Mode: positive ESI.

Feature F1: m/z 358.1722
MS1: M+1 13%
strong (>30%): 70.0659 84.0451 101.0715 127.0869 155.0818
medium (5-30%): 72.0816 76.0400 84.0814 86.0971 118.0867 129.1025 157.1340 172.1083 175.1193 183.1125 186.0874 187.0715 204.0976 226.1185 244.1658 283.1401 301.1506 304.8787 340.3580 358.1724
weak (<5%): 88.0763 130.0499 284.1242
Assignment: Ion C14H24N5O6+, likely [M+H]+ of C14H23N5O6; structure open. Estimated probability 1.00. Observed at 423 s. CE 35.
Structure candidates for C14H23N5O6 [M+H]+, most likely first: NCC(=O)N1CCCC1C(=O)NC(CCC(N)=O)C(=O)NCC(=O)O (in silico), p=18%; something else, p=82%
Fragment ions: 70.0659: C4H8N+; 72.0816: C4H10N+; 76.0400: C2H6NO2+; 84.0451: C4H6NO+; 84.0814: C5H10N+; 86.0971: C5H12N+; 88.0763: C4H10NO+; 101.0715: C4H9N2O+; 118.0867: C5H12NO2+; 127.0869: C6H11N2O+; 129.1025: C6H13N2O+; 130.0499: C5H8NO3+; 155.0818: C7H11N2O2+; 157.1340: C8H17N2O+; 172.1083: C7H14N3O2+ (loss of C7H10N2O4); 175.1193: C6H15N4O2+ (loss of C8H9NO4); 186.0874: C7H12N3O3+ (loss of C7H12N2O3); 187.0715: C7H11N2O4+ (loss of C7H13N3O2); 244.1658: C11H22N3O3+ (loss of C3H2N2O3); 358.1724: C14H24N5O6+ precursor

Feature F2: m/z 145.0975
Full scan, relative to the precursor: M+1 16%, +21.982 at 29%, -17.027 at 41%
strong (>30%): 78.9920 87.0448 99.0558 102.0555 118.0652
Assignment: Composition C6H13N2O2+; not identified further. Estimated probability 0.93. Observed at 427 s. CE 35.
Fragment ions: 87.0448: C4H7O2+ (loss of C2H6N2); 99.0558: C4H7N2O+ (loss of C2H6O); 102.0555: C4H8NO2+ (loss of C2H5N)

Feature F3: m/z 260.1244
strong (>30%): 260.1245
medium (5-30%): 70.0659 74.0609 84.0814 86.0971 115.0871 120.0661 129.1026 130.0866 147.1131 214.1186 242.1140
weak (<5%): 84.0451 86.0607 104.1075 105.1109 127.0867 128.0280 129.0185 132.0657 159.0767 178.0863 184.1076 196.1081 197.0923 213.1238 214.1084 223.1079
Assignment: Ion C10H18N3O5+, likely [M+H]+ of C10H17N3O5; structure open. Likely class: Carboxylic acids and derivatives. Estimated probability 0.92. Observed at 427 s. CE 35.
Fragment ions: 70.0659: C4H8N+ (loss of C6H10N2O5); 74.0609: C3H8NO+ (loss of C7H10N2O4); 84.0451: C4H6NO+ (loss of C6H12N2O4); 84.0814: C5H10N+ (loss of C5H8N2O5); 86.0607: C4H8NO+ (loss of C6H10N2O4); 86.0971: C5H12N+ (loss of C5H6N2O5); 104.1075: C5H14NO+ (loss of C5H4N2O4); 115.0871: C5H11N2O+ (loss of C5H7NO4); 120.0661: C4H10NO3+ (loss of C6H8N2O2); 127.0867: C6H11N2O+ (loss of C4H7NO4); 129.0185: C5H5O4+ (loss of C5H13N3O); 129.1026: C6H13N2O+ (loss of C4H5NO4); 130.0866: C6H12NO2+ (loss of C4H6N2O3); 132.0657: C5H10NO3+ (loss of C5H8N2O2); 147.1131: C6H15N2O2+ (loss of C4H3NO3); 159.0767: C6H11N2O3+ (loss of C4H7NO2); 196.1081: C9H14N3O2+ (loss of CH2O2 + H2O); 197.0923: C9H13N2O3+ (loss of CH5NO2); 214.1186: C9H16N3O3+ (loss of CH2O2); 242.1140: C10H16N3O4+ (loss of H2O); 260.1245: C10H18N3O5+ precursor

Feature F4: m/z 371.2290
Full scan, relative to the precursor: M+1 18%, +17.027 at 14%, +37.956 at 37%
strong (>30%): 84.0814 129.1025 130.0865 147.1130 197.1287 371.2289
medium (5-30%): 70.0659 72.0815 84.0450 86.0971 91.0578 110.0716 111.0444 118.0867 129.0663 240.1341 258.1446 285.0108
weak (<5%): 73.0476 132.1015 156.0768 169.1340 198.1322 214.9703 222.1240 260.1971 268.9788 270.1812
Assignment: Ion C17H31N4O5+, likely [M+H]+ of C17H30N4O5; structure open. Likely class: Polypeptides. Estimated probability 0.83. Observed at 433 s. CE 35.
Structure candidates for C17H30N4O5 [M+H]+, most likely first: Pyroglutamylisoleucyllysine, CCC(C)C(NC(=O)C1CCC(=O)N1)C(=O)NC(CCCCN)C(=O)O, p=16%; PyroGlu-Leu-Lys, CC(C)CC(NC(=O)C1CCC(=O)N1)C(=O)NC(CCCCN)C(=O)O, p=4%; something else, p=80%
Fragment ions: 70.0659: C4H8N+; 72.0815: C4H10N+; 84.0450: C4H6NO+; 84.0814: C5H10N+; 86.0971: C5H12N+; 110.0716: C5H8N3+; 111.0444: C6H7O2+; 118.0867: C5H12NO2+; 129.0663: C5H9N2O2+; 129.1025: C6H13N2O+; 130.0865: C6H12NO2+; 147.1130: C6H15N2O2+; 156.0768: C6H10N3O2+; 197.1287: C10H17N2O2+ (loss of C7H14N2O3); 222.1240: C11H16N3O2+ (loss of C6H15NO3); 260.1971: C12H26N3O3+ (loss of C5H5NO2); 371.2289: C17H31N4O5+ precursor

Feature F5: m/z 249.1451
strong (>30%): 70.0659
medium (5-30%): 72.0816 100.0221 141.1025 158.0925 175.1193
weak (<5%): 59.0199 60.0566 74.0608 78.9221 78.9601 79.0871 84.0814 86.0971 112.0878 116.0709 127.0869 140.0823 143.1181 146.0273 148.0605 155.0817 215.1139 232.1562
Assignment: Composition C10H21N2O5+; not identified further. Another ion of the same compound would help confirm this. Estimated probability 0.91. Observed at 433 s. CE 35.
Fragment ions: 70.0659: C4H8N+ (loss of C6H13NO5); 72.0816: C4H10N+ (loss of C6H11NO5); 74.0608: C3H8NO+ (loss of C7H13NO4); 86.0971: C5H12N+ (loss of C5H9NO5); 141.1025: C7H13N2O+ (loss of C3H8O4); 143.1181: C7H15N2O+ (loss of C3H6O4); 155.0817: C7H11N2O2+ (loss of C3H10O3)

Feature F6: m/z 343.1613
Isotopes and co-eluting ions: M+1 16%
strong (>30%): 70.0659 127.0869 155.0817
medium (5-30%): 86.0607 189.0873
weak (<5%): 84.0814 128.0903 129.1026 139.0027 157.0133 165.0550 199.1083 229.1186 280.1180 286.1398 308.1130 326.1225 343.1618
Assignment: Ion C14H23N4O6+, likely [M+H]+ of C14H22N4O6; structure open. Likely class: Carboxylic acids and derivatives. Estimated probability 0.98. Observed at 434 s. CE 35.
Structure candidates for C14H22N4O6 [M+H]+, most likely first: NCC(=O)N1CCCC1C(=O)N1CC(O)CC1C(=O)NCC(=O)O (in silico), p=20%; something else, p=80%
Fragment ions: 70.0659: C4H8N+; 86.0607: C4H8NO+; 127.0869: C6H11N2O+; 129.1026: C6H13N2O+; 155.0817: C7H11N2O2+ (loss of C7H12N2O4); 189.0873: C7H13N2O4+ (loss of C7H10N2O2); 343.1618: C14H23N4O6+ precursor

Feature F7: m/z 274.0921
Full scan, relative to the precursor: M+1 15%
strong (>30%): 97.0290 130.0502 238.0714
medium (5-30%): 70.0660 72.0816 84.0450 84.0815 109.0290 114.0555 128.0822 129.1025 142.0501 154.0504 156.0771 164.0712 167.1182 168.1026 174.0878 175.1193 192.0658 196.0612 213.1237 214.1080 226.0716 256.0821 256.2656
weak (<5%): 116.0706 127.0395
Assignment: Composition C11H16NO7+; not identified further. Likely class: Carboxylic acids and derivatives. Estimated probability 0.99. Observed at 435 s. CE 35.
Structure candidates for C11H17NO8 [M+H-H2O]+, most likely first: N-Fructosyl pyroglutamate, O=C(O)C1CCC(=O)N1CC1(O)OC(CO)C(O)C1O, p=12%; O=C(O)C1CCC(=O)N1CC1(O)OCC(O)C(O)C1O, p=7%; O=C(CN1C(=O)CCC1C(=O)O)C(O)C(O)C(O)CO, p=4%; something else, p=77%
Fragment ions: 70.0660: C4H8N+; 72.0816: C4H10N+; 84.0450: C4H6NO+ (loss of C7H10O6); 84.0815: C5H10N+ (loss of C6H6O7); 97.0290: C5H5O2+ (loss of C6H11NO5); 109.0290: C6H5O2+ (loss of C5H11NO5); 114.0555: C5H8NO2+ (loss of C6H8O5); 116.0706: C5H10NO2+ (loss of C6H6O5); 127.0395: C6H7O3+ (loss of C5H9NO4); 130.0502: C5H8NO3+ (loss of C6H8O4); 142.0501: C6H8NO3+ (loss of C5H8O4); 154.0504: C7H8NO3+ (loss of C4H8O4); 164.0712: C9H10NO2+ (loss of C2H6O5); 168.1026: C9H14NO2+ (loss of C2H2O5); 192.0658: C10H10NO3+ (loss of CH6O4); 196.0612: C9H10NO4+ (loss of C2H6O3); 226.0716: C10H12NO5+ (loss of CH4O2); 238.0714: C11H12NO5+ (loss of 2 H2O); 256.0821: C11H14NO6+ (loss of H2O)

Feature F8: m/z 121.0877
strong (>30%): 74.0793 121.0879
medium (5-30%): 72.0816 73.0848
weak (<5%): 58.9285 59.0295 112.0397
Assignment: No confident match or formula. Observed at 437 s. CE 35.

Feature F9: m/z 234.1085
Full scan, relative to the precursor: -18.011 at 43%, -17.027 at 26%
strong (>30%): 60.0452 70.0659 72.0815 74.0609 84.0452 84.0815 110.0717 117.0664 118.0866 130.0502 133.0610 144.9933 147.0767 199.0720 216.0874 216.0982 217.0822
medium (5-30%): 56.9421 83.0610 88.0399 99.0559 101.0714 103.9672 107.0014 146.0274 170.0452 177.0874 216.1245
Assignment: Ion C8H16N3O5+, likely [M+H]+ of C8H15N3O5; structure open. Estimated probability 0.96. Observed at 438 s. CE 35.
Fragment ions: 60.0452: C2H6NO+ (loss of C6H10N2O4); 70.0659: C4H8N+ (loss of C4H8N2O5); 72.0815: C4H10N+ (loss of C4H6N2O5); 74.0609: C3H8NO+ (loss of C5H8N2O4); 83.0610: C4H7N2+ (loss of C4H9NO5); 84.0452: C4H6NO+ (loss of C4H10N2O4); 84.0815: C5H10N+ (loss of C3H6N2O5); 88.0399: C3H6NO2+ (loss of C5H10N2O3); 99.0559: C4H7N2O+ (loss of C4H9NO4); 101.0714: C4H9N2O+ (loss of C4H7NO4); 110.0717: C5H8N3+ (loss of C3H8O5); 117.0664: C4H9N2O2+ (loss of C4H7NO3); 118.0866: C5H12NO2+ (loss of C3H4N2O3); 130.0502: C5H8NO3+ (loss of C3H8N2O2); 133.0610: C4H9N2O3+ (loss of C4H7NO2); 147.0767: C5H11N2O3+ (loss of C3H5NO2); 170.0452: C7H8NO4+ (loss of CH8N2O); 177.0874: C6H13N2O4+ (loss of C2H3NO); 199.0720: C8H11N2O4+ (loss of H2O + NH3); 216.0982: C8H14N3O4+ (loss of H2O); 217.0822: C8H13N2O5+ (loss of NH3)

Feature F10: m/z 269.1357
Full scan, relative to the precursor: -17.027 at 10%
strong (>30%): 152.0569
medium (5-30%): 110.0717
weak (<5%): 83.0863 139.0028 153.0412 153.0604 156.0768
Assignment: Unknown. Observed at 439 s. CE 35.

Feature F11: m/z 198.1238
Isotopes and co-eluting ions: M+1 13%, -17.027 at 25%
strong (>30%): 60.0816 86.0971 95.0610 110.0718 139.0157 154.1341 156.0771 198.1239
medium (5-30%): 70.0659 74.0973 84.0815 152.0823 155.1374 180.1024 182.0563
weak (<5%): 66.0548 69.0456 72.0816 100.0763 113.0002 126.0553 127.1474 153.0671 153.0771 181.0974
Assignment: Composition C9H16N3O2+; not identified further. Estimated probability 0.98. Observed at 439 s. CE 35.
Fragment ions: 60.0816: C3H10N+ (loss of C6H6N2O2); 70.0659: C4H8N+ (loss of C5H8N2O2); 74.0973: C4H12N+ (loss of C5H4N2O2); 84.0815: C5H10N+ (loss of C4H6N2O2); 86.0971: C5H12N+ (loss of C4H4N2O2); 95.0610: C5H7N2+ (loss of C4H9NO2); 110.0718: C5H8N3+ (loss of C4H8O2); 152.0823: C7H10N3O+ (loss of C2H6O); 154.1341: C8H16N3+ (loss of CO2); 156.0771: C6H10N3O2+ (loss of C3H6); 198.1239: C9H16N3O2+ precursor

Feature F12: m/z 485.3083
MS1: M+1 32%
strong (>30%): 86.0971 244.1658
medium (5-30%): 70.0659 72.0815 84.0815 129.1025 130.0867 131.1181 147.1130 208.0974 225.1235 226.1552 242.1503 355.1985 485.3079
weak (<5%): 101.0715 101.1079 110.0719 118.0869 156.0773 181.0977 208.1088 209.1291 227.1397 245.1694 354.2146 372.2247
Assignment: Ion C22H41N6O6+, likely [M+H]+ of C22H40N6O6; structure open. Likely class: Polypeptides. Estimated probability 0.99. Observed at 440 s. CE 35.
Structure candidates for C22H40N6O6 [M+H]+, most likely first: CC(C)CC(N)C(=O)NC(CCC(N)=O)C(=O)N1CCCC1C(=O)NC(CCCCN)C(=O)O (in silico), p=16%; CCC(C)C(N)C(=O)NC(CCC(N)=O)C(=O)N1CCCC1C(=O)NC(CCCCN)C(=O)O (in silico), p=5%; something else, p=79%
Fragment ions: 70.0659: C4H8N+; 72.0815: C4H10N+; 84.0815: C5H10N+; 86.0971: C5H12N+; 101.1079: C5H13N2+; 129.1025: C6H13N2O+; 130.0867: C6H12NO2+; 131.1181: C6H15N2O+; 147.1130: C6H15N2O2+; 156.0773: C6H10N3O2+; 208.0974: C11H14NO3+; 225.1235: C11H17N2O3+; 226.1552: C11H20N3O2+; 242.1503: C11H20N3O3+; 244.1658: C11H22N3O3+; 354.2146: C16H28N5O4+ (loss of C6H13NO2); 355.1985: C16H27N4O5+ (loss of C6H14N2O); 485.3079: C22H41N6O6+ precursor

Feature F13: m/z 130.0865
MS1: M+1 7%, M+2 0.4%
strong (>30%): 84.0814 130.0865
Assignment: Composition C6H12NO2+; not identified further. Likely class: Carboxylic acids and derivatives. May be an in-source fragment. Estimated probability 1.00. Observed at 440 s. CE 35.
Fragment ions: 84.0814: C5H10N+ (loss of CH2O2); 130.0865: C6H12NO2+ precursor

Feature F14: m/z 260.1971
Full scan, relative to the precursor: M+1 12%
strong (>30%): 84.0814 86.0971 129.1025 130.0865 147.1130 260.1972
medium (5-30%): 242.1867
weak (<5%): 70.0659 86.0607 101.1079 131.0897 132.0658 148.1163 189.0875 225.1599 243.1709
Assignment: Composition C12H26N3O3+; not identified further. Likely class: Carboxylic acids and derivatives. Estimated probability 1.00. Observed at 441 s. CE 35.
Fragment ions: 84.0814: C5H10N+ (loss of C7H16N2O3); 86.0971: C5H12N+ (loss of C7H14N2O3); 129.1025: C6H13N2O+ (loss of C6H13NO2); 130.0865: C6H12NO2+ (loss of C6H14N2O); 147.1130: C6H15N2O2+ (loss of C6H11NO); 242.1867: C12H24N3O2+ (loss of H2O); 243.1709: C12H23N2O3+ (loss of NH3); 260.1972: C12H26N3O3+ precursor

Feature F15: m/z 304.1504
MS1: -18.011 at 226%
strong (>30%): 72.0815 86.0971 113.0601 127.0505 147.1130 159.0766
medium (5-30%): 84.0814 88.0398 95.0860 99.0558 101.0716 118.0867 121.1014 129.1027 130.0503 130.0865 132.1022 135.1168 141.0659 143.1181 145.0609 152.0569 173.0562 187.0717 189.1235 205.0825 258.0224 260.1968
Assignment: Ion C12H22N3O6+, likely [M+H]+ of C12H21N3O6; structure open. Estimated probability 0.97. Observed at 442 s. CE 35.
Fragment ions: 72.0815: C4H10N+; 84.0814: C5H10N+; 86.0971: C5H12N+; 88.0398: C3H6NO2+; 95.0860: C7H11+; 99.0558: C4H7N2O+; 101.0716: C4H9N2O+; 113.0601: C6H9O2+ (loss of C6H13N3O4); 118.0867: C5H12NO2+ (loss of C7H10N2O4); 121.1014: C9H13+ (loss of C3H9N3O6); 127.0505: C5H7N2O2+ (loss of C7H15NO4); 129.1027: C6H13N2O+ (loss of C6H9NO5); 130.0503: C5H8NO3+ (loss of C7H14N2O3); 130.0865: C6H12NO2+ (loss of C6H10N2O4); 132.1022: C6H14NO2+ (loss of C6H8N2O4); 135.1168: C10H15+ (loss of C2H7N3O6); 141.0659: C6H9N2O2+ (loss of C6H13NO4); 143.1181: C7H15N2O+ (loss of C5H7NO5); 145.0609: C5H9N2O3+ (loss of C7H13NO3); 147.1130: C6H15N2O2+ (loss of C6H7NO4); 152.0569: C4H10NO5+ (loss of C8H12N2O); 159.0766: C6H11N2O3+ (loss of C6H11NO3); 173.0562: C6H9N2O4+ (loss of C6H13NO2); 187.0717: C7H11N2O4+ (loss of C5H11NO2); 189.1235: C8H17N2O3+ (loss of C4H5NO3); 205.0825: C7H13N2O5+ (loss of C5H9NO)

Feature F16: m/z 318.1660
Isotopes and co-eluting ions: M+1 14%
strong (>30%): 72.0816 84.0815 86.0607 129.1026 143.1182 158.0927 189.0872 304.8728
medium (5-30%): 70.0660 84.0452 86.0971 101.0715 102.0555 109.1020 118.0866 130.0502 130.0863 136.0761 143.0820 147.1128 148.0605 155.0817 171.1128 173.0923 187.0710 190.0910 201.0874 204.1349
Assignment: Ion C13H24N3O6+, likely [M+H]+ of C13H23N3O6; structure open. Likely class: Polypeptides. Estimated probability 0.98. Observed at 443 s. CE 35.
Structure candidates for C13H23N3O6 [M+H]+, most likely first: Ala-Val-Glu, CC(N)C(=O)NC(C(=O)NC(CCC(=O)O)C(=O)O)C(C)C, p=11%; something else, p=89%
Fragment ions: 70.0660: C4H8N+; 72.0816: C4H10N+; 84.0452: C4H6NO+; 84.0815: C5H10N+; 86.0607: C4H8NO+; 86.0971: C5H12N+; 101.0715: C4H9N2O+; 102.0555: C4H8NO2+; 109.1020: C8H13+; 118.0866: C5H12NO2+; 129.1026: C6H13N2O+ (loss of C7H11NO5); 130.0502: C5H8NO3+ (loss of C8H16N2O3); 130.0863: C6H12NO2+ (loss of C7H12N2O4); 136.0761: C8H10NO+ (loss of C5H14N2O5); 143.0820: C6H11N2O2+ (loss of C7H13NO4); 143.1182: C7H15N2O+ (loss of C6H9NO5); 147.1128: C6H15N2O2+ (loss of C7H9NO4); 148.0605: C5H10NO4+ (loss of C8H14N2O2); 155.0817: C7H11N2O2+ (loss of C6H13NO4); 158.0927: C6H12N3O2+ (loss of C7H12O4); 171.1128: C8H15N2O2+ (loss of C5H9NO4); 173.0923: C7H13N2O3+ (loss of C6H11NO3); 189.0872: C7H13N2O4+ (loss of C6H11NO2); 201.0874: C8H13N2O4+ (loss of C5H11NO2); 204.1349: C8H18N3O3+ (loss of C5H6O3)

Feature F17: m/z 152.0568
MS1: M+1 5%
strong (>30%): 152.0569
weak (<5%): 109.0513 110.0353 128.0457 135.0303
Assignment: Composition C5H6N5O+; not identified further. Likely class: Imidazopyrimidines. Estimated probability 1.00. Observed at 445 s. CE 35.
Fragment ions: 109.0513: C4H5N4+ (loss of HNCO); 110.0353: C4H4N3O+ (loss of CH2N2); 135.0303: C5H3N4O+ (loss of NH3); 152.0569: C5H6N5O+ precursor

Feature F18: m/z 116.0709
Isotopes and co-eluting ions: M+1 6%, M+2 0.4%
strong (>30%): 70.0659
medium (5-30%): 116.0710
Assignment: Composition C5H10NO2+; not identified further. Likely class: Carboxylic acids and derivatives. May be an in-source fragment. Estimated probability 1.00. Observed at 445 s. CE 35.
Fragment ions: 70.0659: C4H8N+ (loss of CH2O2); 116.0710: C5H10NO2+ precursor

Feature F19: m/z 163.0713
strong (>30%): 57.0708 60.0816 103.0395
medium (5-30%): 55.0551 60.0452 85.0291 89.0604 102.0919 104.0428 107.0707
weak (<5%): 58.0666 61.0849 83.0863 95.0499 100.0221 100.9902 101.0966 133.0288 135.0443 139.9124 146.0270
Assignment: Ion C5H11N2O4+, likely [M+H]+ of C5H10N2O4; structure open. Estimated probability 0.94. Observed at 451 s. CE 35.
Fragment ions: 55.0551: C4H7+ (loss of CH4N2O4); 57.0708: C4H9+ (loss of CH2N2O4); 60.0452: C2H6NO+ (loss of C3H5NO3); 60.0816: C3H10N+ (loss of C2HNO4); 85.0291: C4H5O2+ (loss of CH6N2O2); 89.0604: C4H9O2+ (loss of CH2N2O2); 103.0395: C4H7O3+ (loss of CH4N2O); 107.0707: C4H11O3+ (loss of CN2O)

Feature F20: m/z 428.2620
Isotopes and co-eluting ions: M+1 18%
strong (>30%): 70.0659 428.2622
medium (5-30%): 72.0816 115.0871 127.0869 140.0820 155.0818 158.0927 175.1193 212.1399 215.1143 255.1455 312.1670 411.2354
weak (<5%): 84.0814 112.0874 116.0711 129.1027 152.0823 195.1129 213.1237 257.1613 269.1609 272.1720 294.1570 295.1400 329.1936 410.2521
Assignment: Ion C18H34N7O5+, likely [M+H]+ of C18H33N7O5; structure open. Likely class: Polypeptides. Estimated probability 0.97. Observed at 452 s. CE 35.
Fragment ions: 70.0659: C4H8N+; 72.0816: C4H10N+; 84.0814: C5H10N+; 112.0874: C5H10N3+; 115.0871: C5H11N2O+; 116.0711: C5H10NO2+; 127.0869: C6H11N2O+; 129.1027: C6H13N2O+; 140.0820: C6H10N3O+; 152.0823: C7H10N3O+; 155.0818: C7H11N2O2+; 158.0927: C6H12N3O2+; 175.1193: C6H15N4O2+; 195.1129: C10H15N2O2+; 212.1399: C10H18N3O2+; 213.1237: C10H17N2O3+; 215.1143: C8H15N4O3+; 255.1455: C11H19N4O3+ (loss of C7H15N3O2); 257.1613: C11H21N4O3+ (loss of C7H13N3O2); 272.1720: C11H22N5O3+ (loss of C7H12N2O2); 294.1570: C13H20N5O3+ (loss of C5H14N2O2); 312.1670: C13H22N5O4+ (loss of C5H12N2O); 329.1936: C13H25N6O4+ (loss of C5H9NO); 410.2521: C18H32N7O4+ (loss of H2O); 411.2354: C18H31N6O5+ (loss of NH3); 428.2622: C18H34N7O5+ precursor

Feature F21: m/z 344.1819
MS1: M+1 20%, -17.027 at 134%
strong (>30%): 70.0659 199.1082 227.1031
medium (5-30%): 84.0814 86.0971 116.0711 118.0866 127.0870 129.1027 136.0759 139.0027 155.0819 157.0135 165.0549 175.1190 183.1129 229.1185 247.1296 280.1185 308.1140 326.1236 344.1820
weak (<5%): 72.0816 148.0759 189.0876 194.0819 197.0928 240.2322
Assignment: Ion C15H26N3O6+, likely [M+H]+ of C15H25N3O6; structure open. Estimated probability 0.98. Observed at 452 s. CE 35.
Fragment ions: 70.0659: C4H8N+; 72.0816: C4H10N+; 84.0814: C5H10N+; 86.0971: C5H12N+; 116.0711: C5H10NO2+; 118.0866: C5H12NO2+; 127.0870: C6H11N2O+; 129.1027: C6H13N2O+; 136.0759: C8H10NO+; 148.0759: C9H10NO+ (loss of C6H16N2O5); 155.0819: C7H11N2O2+ (loss of C8H15NO4); 157.0135: C6H5O5+ (loss of C9H21N3O); 165.0549: C9H9O3+ (loss of C6H17N3O3); 183.1129: C9H15N2O2+ (loss of C6H11NO4); 189.0876: C7H13N2O4+ (loss of C8H13NO2); 194.0819: C10H12NO3+ (loss of C5H14N2O3); 197.0928: C9H13N2O3+ (loss of C6H13NO3); 199.1082: C9H15N2O3+ (loss of C6H11NO3); 227.1031: C10H15N2O4+ (loss of C5H11NO2); 229.1185: C10H17N2O4+ (loss of C5H9NO2); 247.1296: C10H19N2O5+ (loss of C5H7NO); 280.1185: C14H18NO5+ (loss of CH8N2O); 344.1820: C15H26N3O6+ precursor

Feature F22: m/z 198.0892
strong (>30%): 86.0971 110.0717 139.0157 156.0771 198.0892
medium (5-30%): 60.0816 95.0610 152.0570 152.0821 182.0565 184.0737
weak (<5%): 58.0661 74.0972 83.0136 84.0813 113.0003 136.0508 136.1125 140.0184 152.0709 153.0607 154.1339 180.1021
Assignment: Composition C6H17NO4P+; not identified further. Estimated probability 0.95. Observed at 454 s. CE 35.
Structure candidates for C6H16NO4P [M+H]+, most likely first: 2-[hydroxy(methoxy)phosphoryl]oxyethyl-trimethylazanium, COP(=O)([O-])OCC[N+](C)(C)C, p=24%; something else, p=76%
Fragment ions: 60.0816: C3H10N+ (loss of C3H7O4P); 86.0971: C5H12N+ (loss of CH5O4P); 113.0003: CH6O4P+ (loss of C5H11N); 139.0157: C3H8O4P+ (loss of C3H9N); 184.0737: C5H15NO4P+ (loss of CH2); 198.0892: C6H17NO4P+ precursor

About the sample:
Sample origin: Bacteroides thetaiotaomicron
MS platform: Thermo Q-Exactive HF
Preparation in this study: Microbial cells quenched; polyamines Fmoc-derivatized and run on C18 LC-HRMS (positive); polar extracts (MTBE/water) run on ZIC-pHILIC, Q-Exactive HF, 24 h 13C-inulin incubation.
Sample: time: 24 h; treatment: 13C-labelled inulin tracer; method: HILIC-HRMS; material: microbial cells; strain: ATCC 29148
Study: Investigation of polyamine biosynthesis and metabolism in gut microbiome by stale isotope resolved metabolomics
